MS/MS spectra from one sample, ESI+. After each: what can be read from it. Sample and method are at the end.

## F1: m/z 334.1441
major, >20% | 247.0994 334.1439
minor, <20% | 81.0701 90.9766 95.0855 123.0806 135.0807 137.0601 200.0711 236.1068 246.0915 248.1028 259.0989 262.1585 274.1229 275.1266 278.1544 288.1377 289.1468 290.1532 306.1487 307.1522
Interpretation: Tentative composition C21H20NO3+. tR 4.4 min.

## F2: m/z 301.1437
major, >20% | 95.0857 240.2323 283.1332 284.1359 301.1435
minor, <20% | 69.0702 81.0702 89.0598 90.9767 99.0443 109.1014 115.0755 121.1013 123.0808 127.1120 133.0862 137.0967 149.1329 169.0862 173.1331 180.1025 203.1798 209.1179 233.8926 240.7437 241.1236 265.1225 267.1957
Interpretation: Ion formula C18H21O4+; adduct and structure open. tR 4.5 min.

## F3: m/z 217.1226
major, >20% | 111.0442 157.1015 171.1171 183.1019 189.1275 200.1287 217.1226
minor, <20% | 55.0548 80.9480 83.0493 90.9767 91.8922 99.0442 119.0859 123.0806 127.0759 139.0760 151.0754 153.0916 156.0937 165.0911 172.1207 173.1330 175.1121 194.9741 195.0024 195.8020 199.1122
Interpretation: Ion formula C14H17O2+; adduct and structure open. tR 4.5 min.

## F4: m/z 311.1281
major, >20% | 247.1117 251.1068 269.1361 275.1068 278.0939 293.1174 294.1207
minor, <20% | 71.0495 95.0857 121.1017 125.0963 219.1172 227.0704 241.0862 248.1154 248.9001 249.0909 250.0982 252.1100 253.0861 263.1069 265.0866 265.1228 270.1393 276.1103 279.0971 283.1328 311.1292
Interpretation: Ion formula C19H19O4+; adduct and structure open. tR 4.5 min.

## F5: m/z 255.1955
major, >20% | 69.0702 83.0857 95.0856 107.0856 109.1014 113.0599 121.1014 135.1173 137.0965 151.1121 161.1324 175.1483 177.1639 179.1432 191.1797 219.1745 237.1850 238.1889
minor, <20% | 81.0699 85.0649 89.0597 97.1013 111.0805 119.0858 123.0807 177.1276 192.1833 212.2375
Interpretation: Ion formula C15H27O3+; adduct and structure open. tR 4.6 min.

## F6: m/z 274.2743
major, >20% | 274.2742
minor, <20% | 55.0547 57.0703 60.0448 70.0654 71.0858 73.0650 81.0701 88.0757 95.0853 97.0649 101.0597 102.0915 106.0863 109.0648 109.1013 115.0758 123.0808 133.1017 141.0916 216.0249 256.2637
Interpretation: Ion formula C16H36NO2+; adduct and structure open. Likely class: Fatty Acyls. tR 4.7 min.

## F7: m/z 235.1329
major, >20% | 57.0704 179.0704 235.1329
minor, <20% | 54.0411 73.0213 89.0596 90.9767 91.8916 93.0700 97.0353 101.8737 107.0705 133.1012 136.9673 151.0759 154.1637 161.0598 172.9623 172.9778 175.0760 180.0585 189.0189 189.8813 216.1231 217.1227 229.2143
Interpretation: C14H19O3+; most likely C14H18O3 as [M+H]+. No structure assigned. tR 4.7 min.
Possible structures for C14H18O3 [M+H]+ (probability): 7-tert-butyl-5,8-dihydroxy-3,4-dihydro-2H-naphthalen-1-one, CC(C)(C)c1cc(O)c2c(c1O)C(=O)CCC2 (9%) | 1-(3-acetyl-5-tert-butyl-2-hydroxyphenyl)ethanone, CC(=O)c1cc(C(C)(C)C)cc(C(C)=O)c1O (4%) | CC(C)(C)c1cc(C(=O)O)c(O)c2c1CCC2 (4%) | none of these (83%)

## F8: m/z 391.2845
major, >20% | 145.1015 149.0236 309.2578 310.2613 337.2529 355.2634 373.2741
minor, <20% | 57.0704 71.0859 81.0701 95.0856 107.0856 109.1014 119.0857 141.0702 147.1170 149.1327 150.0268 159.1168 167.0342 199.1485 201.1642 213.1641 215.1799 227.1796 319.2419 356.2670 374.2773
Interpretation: Ion formula C24H39O4+; adduct and structure open. Likely class: Steroids and steroid derivatives. tR 4.7 min.

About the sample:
Sample origin: Homo sapiens
Acquired on: Q Exactive
Study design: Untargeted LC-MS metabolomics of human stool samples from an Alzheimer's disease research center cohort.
Material: stool
Dataset: U19 Stanford ADRC Samples
